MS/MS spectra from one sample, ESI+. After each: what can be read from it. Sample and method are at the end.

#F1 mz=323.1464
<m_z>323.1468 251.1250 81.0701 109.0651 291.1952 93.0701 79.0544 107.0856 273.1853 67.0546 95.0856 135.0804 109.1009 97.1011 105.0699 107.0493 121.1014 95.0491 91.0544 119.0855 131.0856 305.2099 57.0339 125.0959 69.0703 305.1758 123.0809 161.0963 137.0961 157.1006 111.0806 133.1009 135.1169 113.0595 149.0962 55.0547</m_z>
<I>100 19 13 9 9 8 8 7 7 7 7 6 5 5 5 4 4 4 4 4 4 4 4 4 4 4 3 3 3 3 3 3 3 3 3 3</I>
<ann>"C15H24NaO6+ (precursor)" "C12H20NaO4+" "C6H9+" "C7H9O+" "" "C7H9+" "C6H7+" "C8H11+" "" "C5H7+" "C7H11+" "C9H11O+" "C8H13+" "C7H13+" "C8H9+" "C7H7O+" "" "C6H7O+" "C7H7+" "C9H11+" "C10H11+" "" "C3H5O+" "C8H13O+" "C5H9+" "" "C8H11O+" "C11H13O+" "C9H13O+" "C12H13+" "C7H11O+" "" "" "C6H9O2+" "C10H13O+" "C4H7+"</ann>
Call: Likely formula C15H24O6 ([M+Na]+, ion C15H24NaO6+). RT 319 s.

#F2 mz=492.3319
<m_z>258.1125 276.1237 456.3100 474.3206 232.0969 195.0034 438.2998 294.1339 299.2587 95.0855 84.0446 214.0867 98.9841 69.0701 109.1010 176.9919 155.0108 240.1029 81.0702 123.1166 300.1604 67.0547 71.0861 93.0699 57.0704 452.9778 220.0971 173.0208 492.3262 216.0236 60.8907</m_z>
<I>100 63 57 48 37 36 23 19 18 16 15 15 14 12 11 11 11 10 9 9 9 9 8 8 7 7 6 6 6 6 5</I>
<ann>"C15H16NO3+" "C15H18NO4+" "C28H42NO4+" "C28H44NO5+" "C13H14NO3+" "" "C28H40NO3+" "C15H20NO5+" "C18H35O3+" "C7H11+" "C4H6NO+" "C13H12NO2+" "" "C5H9+" "C8H13+" "" "" "C15H14NO2+" "C6H9+" "C9H15+" "" "C5H7+" "C5H11+" "C7H9+" "C4H9+" "" "C12H14NO3+" "" "" "" ""</ann>
Call: Composition C28H46NO6+; not identified further. Class: Prenol lipids. RT 357 s.

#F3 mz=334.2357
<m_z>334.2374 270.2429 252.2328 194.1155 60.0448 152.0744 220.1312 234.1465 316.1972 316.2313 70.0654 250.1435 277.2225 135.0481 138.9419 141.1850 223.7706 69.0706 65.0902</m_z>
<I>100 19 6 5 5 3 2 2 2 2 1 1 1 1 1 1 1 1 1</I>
<ann>"C18H33NNaO3+ (precursor)" "C16H32NO2+" "C16H30NO+" "C9H17NNaO2+" "C2H6NO+" "" "C11H19NNaO2+" "C12H21NNaO2+" "" "" "C4H8N+" "" "" "" "" "" "" "C5H9+" ""</ann>
Call: Composition C18H33NNaO3+; not identified further. Class: Carboxylic acids and derivatives. Another ion of the same compound would help confirm this. RT 312 s.

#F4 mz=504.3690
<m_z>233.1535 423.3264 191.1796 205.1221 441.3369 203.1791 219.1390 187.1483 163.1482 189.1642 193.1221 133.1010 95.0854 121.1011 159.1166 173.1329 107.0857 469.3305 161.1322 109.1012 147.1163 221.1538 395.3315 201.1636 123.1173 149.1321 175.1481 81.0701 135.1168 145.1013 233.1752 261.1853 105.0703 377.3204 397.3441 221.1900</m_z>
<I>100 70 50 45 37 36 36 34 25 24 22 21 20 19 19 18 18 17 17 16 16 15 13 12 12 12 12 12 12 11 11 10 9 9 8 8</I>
<ann>"C15H21O2+" "C29H43O2+" "C14H23+" "C13H17O2+" "C29H45O3+" "C15H23+" "C14H19O2+" "C14H19+" "C12H19+" "C14H21+" "C12H17O2+" "" "C7H11+" "" "C12H15+" "C13H17+" "C8H11+" "C30H45O4+" "C12H17+" "C8H13+" "C11H15+" "C14H21O2+" "C28H43O+" "C15H21+" "C9H15+" "C11H17+" "C13H19+" "C6H9+" "" "C11H13+" "C12H25O4+" "C17H25O2+" "C8H9+" "C28H41+" "" "C15H25O+"</ann>
Call: Composition C30H50NO5+; not identified further. RT 369 s.

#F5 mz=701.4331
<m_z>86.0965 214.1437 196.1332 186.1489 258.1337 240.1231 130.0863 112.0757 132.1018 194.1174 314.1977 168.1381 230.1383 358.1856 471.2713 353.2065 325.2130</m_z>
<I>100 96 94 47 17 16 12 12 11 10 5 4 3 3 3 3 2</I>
<ann>"C5H12N+" "C11H20NO3+" "C11H18NO2+" "C10H20NO2+" "C12H20NO5+" "C12H18NO4+" "C6H12NO2+" "C6H10NO+" "C6H14NO2+" "C11H16NO2+" "" "" "" "" "" "" ""</ann>
Call: Likely formula C34H57N3O11 ([M+NH4]+, ion C34H61N4O11+). Class: Peptidomimetics. RT 374 s.
Structure candidates for C34H57N3O11 [M+NH4]+, most likely first: CCC(C(=O)O)C1C(=O)OC(C(C)C)C(=O)N(C)C(C(C)C)C(=O)OC(C(C)C)C(=O)N(C)C(C(C)C)C(=O)OC(C(C)C)C(=O)N1C (in silico) 0.06 | CC(C)C1OC(=O)C(C(C)C)N(C)C(=O)C(C(C)C)OC(=O)C(C(C)CC(=O)O)N(C)C(=O)C(C(C)C)OC(=O)C(C(C)C)N(C)C1=O (in silico) 0.04 | CCC(C(=O)O)C1OC(=O)C(C(C)C)N(C)C(=O)C(C(C)C)OC(=O)C(C(C)C)N(C)C(=O)C(C(C)C)OC(=O)C(C(C)C)N(C)C1=O (in silico) 0.03 | none of these 0.87

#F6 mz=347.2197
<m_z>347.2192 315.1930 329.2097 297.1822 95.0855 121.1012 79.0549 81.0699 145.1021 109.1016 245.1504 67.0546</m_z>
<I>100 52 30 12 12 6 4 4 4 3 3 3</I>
<ann>"C19H32NaO4+ (precursor)" "C18H28NaO3+" "C19H30NaO3+" "" "C7H11+" "" "C6H7+" "C6H9+" "C11H13+" "C8H13+" "C14H22NaO2+" "C5H7+"</ann>
Call: Composition C19H32NaO4+; not identified further. Another ion of the same compound would help confirm this. RT 327 s.

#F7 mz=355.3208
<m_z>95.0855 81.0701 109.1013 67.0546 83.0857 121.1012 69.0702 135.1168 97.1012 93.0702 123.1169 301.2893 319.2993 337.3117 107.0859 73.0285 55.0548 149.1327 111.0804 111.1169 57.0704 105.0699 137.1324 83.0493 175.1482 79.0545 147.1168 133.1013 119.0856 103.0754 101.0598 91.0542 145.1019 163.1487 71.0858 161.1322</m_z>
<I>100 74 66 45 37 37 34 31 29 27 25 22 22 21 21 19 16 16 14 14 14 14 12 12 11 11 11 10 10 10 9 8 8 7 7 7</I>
<ann>"C7H11+" "C6H9+" "C8H13+" "C5H7+" "C6H11+" "" "C5H9+" "" "C7H13+" "C7H9+" "C9H15+" "" "C22H39O+" "" "C8H11+" "C3H5O2+" "C4H7+" "C11H17+" "C7H11O+" "C8H15+" "C4H9+" "" "C10H17+" "C5H7O+" "" "C6H7+" "" "" "" "" "C5H9O2+" "" "" "C12H19+" "C5H11+" ""</ann>
Call: Level 3: related to FA 22:1, with +O (+15.9949 Da). Formula C22H42O3, [M+H]+. Likely change: an extra oxygen (hydroxylated or oxidized form). Treat the relationship as a lead only. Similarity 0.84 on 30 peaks. RT 344 s.

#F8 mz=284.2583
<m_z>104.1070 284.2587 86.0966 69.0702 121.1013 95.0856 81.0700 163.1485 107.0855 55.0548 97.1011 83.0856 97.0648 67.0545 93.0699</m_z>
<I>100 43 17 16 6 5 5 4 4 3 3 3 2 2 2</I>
<ann>"C5H14NO+" "C17H34NO2+ (precursor)" "C5H12N+" "C5H9+" "" "C7H11+" "C6H9+" "" "" "" "" "" "" "" ""</ann>
Call: Composition C17H34NO2+; not identified further. RT 370 s.

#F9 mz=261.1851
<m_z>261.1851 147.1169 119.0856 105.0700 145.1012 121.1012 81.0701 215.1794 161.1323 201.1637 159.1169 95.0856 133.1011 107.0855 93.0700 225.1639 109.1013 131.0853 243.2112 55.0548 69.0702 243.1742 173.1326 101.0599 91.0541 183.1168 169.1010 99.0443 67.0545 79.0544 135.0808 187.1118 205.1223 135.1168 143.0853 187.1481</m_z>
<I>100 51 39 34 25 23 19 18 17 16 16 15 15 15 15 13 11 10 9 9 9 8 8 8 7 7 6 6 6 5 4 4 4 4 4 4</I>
<ann>"C17H25O2+ (precursor)" "C11H15+" "C9H11+" "C8H9+" "C11H13+" "" "C6H9+" "C16H23+" "C12H17+" "C15H21+" "C12H15+" "C7H11+" "" "C8H11+" "C7H9+" "C17H21+" "C8H13+" "C10H11+" "" "C4H7+" "C5H9+" "" "C13H17+" "" "C7H7+" "C14H15+" "" "" "C5H7+" "C6H7+" "" "" "" "" "C11H11+" "C14H19+"</ann>
Call: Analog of Androsterone (CC12CCC3C(CCC4CC(O)CCC43C)C1CCC2=O); mass difference -30.0470, -C2H6. Ion C17H25O2+, neutral C17H24O2. Treat the relationship as a lead only. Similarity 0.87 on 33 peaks. RT 312 s.

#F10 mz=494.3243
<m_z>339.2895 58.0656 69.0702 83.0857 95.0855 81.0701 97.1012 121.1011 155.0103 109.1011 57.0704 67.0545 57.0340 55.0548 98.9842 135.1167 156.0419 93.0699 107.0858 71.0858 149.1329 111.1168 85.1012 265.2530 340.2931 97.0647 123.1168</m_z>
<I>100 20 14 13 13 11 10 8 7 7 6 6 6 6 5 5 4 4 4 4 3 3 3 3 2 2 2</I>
<ann>"C21H39O3+" "C3H8N+" "C5H9+" "C6H11+" "C7H11+" "C6H9+" "C7H13+" "" "C3H8O5P+" "C8H13+" "C4H9+" "C5H7+" "C3H5O+" "C4H7+" "H4O4P+" "" "C3H11NO4P+" "" "" "" "" "" "" "" "" "" ""</ann>
Call: Likely formula C24H48NO7P ([M+H]+, ion C24H49NO7P+). Class: Glycerophospholipids. RT 381 s.
Structure candidates for C24H48NO7P [M+H]+, most likely first: CCCCCCCCC=CCCCCCCCC(=O)OCC(O)COP(=O)(O)OCCNC (in silico) 0.12 | none of these 0.88

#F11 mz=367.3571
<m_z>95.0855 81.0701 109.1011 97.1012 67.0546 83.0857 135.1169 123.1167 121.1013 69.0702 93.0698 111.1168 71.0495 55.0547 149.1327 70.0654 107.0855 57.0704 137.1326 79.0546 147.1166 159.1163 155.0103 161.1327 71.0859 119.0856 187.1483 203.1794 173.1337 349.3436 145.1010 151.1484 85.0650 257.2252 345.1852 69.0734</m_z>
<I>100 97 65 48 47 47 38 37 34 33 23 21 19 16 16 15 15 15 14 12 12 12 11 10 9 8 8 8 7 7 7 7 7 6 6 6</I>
<ann>"C7H11+" "C6H9+" "C8H13+" "C7H13+" "C5H7+" "C6H11+" "" "C9H15+" "" "C5H9+" "C7H9+" "C8H15+" "C4H7O+" "C4H7+" "C11H17+" "" "C8H11+" "C4H9+" "C10H17+" "C6H7+" "C11H15+" "" "" "C12H17+" "C5H11+" "C9H11+" "" "" "" "" "" "C11H19+" "C5H9O+" "" "" ""</ann>
Call: Ion C24H47O2+; neutral C24H46O2, RDBE 2; structure open. RT 370 s.

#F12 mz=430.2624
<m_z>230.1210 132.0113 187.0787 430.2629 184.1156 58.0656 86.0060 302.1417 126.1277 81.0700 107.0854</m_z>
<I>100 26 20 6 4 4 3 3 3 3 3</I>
<ann>"C11H20NO2S+" "C4H6NO2S+" "C9H15O2S+" "C22H40NO5S+ (precursor)" "" "" "" "" "" "" ""</ann>
Call: Formula only (level 4): C22H39NO5S, [M+H]+. RT 312 s.

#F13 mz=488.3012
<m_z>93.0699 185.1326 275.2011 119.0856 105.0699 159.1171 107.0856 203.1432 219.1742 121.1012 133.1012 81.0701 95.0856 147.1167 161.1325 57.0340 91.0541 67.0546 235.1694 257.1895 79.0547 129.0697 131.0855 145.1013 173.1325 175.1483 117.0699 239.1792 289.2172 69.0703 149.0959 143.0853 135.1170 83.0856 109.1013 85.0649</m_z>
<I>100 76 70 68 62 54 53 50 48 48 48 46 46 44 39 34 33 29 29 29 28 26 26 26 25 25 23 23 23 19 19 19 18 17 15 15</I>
<ann>"C7H9+" "C14H17+" "C18H27O2+" "C9H11+" "C8H9+" "C12H15+" "C8H11+" "C14H19O+" "C15H23O+" "" "" "C6H9+" "C7H11+" "C11H15+" "C12H17+" "C3H5O+" "C7H7+" "C5H7+" "C15H23O2+" "C18H25O+" "C6H7+" "C10H9+" "C10H11+" "C11H13+" "C13H17+" "C13H19+" "C9H9+" "C18H23+" "C19H29O2+" "C5H9+" "C10H13O+" "C11H11+" "" "C6H11+" "C8H13+" "C5H9O+"</ann>
Call: Ion formula probably C28H42NO6+. Another ion of the same compound would help confirm this. RT 319 s.

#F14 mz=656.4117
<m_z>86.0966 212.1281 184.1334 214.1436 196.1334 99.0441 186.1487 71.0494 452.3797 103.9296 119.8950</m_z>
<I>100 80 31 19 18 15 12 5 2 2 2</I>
<ann>"C5H12N+" "C11H18NO3+" "C10H18NO2+" "C11H20NO3+" "C11H18NO2+" "C5H7O2+" "C10H20NO2+" "C4H7O+" "" "" ""</ann>
Call: Composition C33H58N3O10+; not identified further. Class: Peptidomimetics. RT 338 s.

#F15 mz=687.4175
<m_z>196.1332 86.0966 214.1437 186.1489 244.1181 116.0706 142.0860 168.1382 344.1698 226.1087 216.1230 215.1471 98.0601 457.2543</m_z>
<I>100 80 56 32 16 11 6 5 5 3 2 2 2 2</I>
<ann>"C11H18NO2+" "C5H12N+" "C11H20NO3+" "C10H20NO2+" "C11H18NO5+" "C5H10NO2+" "C7H12NO2+" "C10H18NO+" "C16H26NO7+" "" "" "" "" ""</ann>
Call: Likely formula C33H55N3O11 ([M+NH4]+, ion C33H59N4O11+). Class: Peptidomimetics. RT 364 s.
Structure candidates for C33H55N3O11 [M+NH4]+, most likely first: CC(C)C1OC(=O)C(C(C)C)N(C)C(=O)C(C(C)C)OC(=O)C(C(C)C(=O)O)N(C)C(=O)C(C(C)C)OC(=O)C(C(C)C)N(C)C1=O (in silico) 0.20 | CC(C)C1OC(=O)C(C(C)C)N(C)C(=O)C(C(C)C)OC(=O)C(C(C)C)N(C)C(=O)C(C(C)C(=O)O)OC(=O)C(C(C)C)N(C)C1=O (in silico) 0.03 | none of these 0.77

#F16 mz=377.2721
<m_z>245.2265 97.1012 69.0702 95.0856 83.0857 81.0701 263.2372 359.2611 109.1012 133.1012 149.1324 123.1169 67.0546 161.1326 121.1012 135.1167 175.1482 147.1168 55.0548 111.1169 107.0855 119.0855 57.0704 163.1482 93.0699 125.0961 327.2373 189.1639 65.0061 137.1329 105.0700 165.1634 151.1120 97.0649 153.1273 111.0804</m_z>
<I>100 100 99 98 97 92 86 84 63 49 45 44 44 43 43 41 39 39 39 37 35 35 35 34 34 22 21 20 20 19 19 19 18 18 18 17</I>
<ann>"C18H29+" "C7H13+" "C5H9+" "C7H11+" "C6H11+" "C6H9+" "C18H31O+" "C20H39O3S+" "C8H13+" "" "C11H17+" "C9H15+" "C5H7+" "C12H17+" "" "" "C13H19+" "C11H15+" "C4H7+" "C8H15+" "C8H11+" "C9H11+" "C4H9+" "C12H19+" "C7H9+" "C8H13O+" "" "C14H21+" "CH5OS+" "C10H17+" "C8H9+" "C12H21+" "C10H15O+" "C6H9O+" "C10H17O+" "C7H11O+"</ann>
Call: Ion C20H41O4S+; neutral C20H40O4S, RDBE 1; structure open. RT 340 s.

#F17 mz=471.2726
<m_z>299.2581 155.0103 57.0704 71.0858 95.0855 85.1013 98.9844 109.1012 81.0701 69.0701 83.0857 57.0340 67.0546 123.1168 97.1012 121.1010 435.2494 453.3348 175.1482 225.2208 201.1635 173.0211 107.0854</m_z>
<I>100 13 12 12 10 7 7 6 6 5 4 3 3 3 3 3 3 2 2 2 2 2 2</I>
<ann>"C18H35O3+" "C3H8O5P+" "C4H9+" "C5H11+" "C7H11+" "C6H13+" "H4O4P+" "C8H13+" "C6H9+" "C5H9+" "C6H11+" "" "" "" "" "" "" "" "" "" "" "" ""</ann>
Call: [M+H]+ of LPG 15:0, C21H43O9P. RT 359 s.

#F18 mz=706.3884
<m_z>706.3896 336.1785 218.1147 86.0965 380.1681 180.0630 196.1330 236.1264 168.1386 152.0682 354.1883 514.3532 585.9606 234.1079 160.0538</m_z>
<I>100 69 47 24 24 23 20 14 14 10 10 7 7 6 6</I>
<ann>"C34H57N3NaO11+ (precursor)" "C16H27NNaO5+" "" "C5H12N+" "C17H27NNaO7+" "" "C11H18NO2+" "C11H19NNaO3+" "C10H18NO+" "C6H11NNaO2+" "" "" "" "C8H16N3O5+" ""</ann>
Call: Level 3: related to the [M+Na]+ ion of Enniatin B, CC(C)C1OC(=O)C(C(C)C)N(C)C(=O)C(C(C)C)OC(=O)C(C(C)C)N(C)C(=O)C(C(C)C)OC(=O)C(C(C)C)N(C)C1=O, with +CO2 (+43.9898 Da). Formula C34H57N3O11, [M+Na]+. The formula is firmer than the structure. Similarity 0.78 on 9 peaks. RT 374 s.

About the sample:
Source given for the study: environmental samples
MS platform: Q Exactive
Study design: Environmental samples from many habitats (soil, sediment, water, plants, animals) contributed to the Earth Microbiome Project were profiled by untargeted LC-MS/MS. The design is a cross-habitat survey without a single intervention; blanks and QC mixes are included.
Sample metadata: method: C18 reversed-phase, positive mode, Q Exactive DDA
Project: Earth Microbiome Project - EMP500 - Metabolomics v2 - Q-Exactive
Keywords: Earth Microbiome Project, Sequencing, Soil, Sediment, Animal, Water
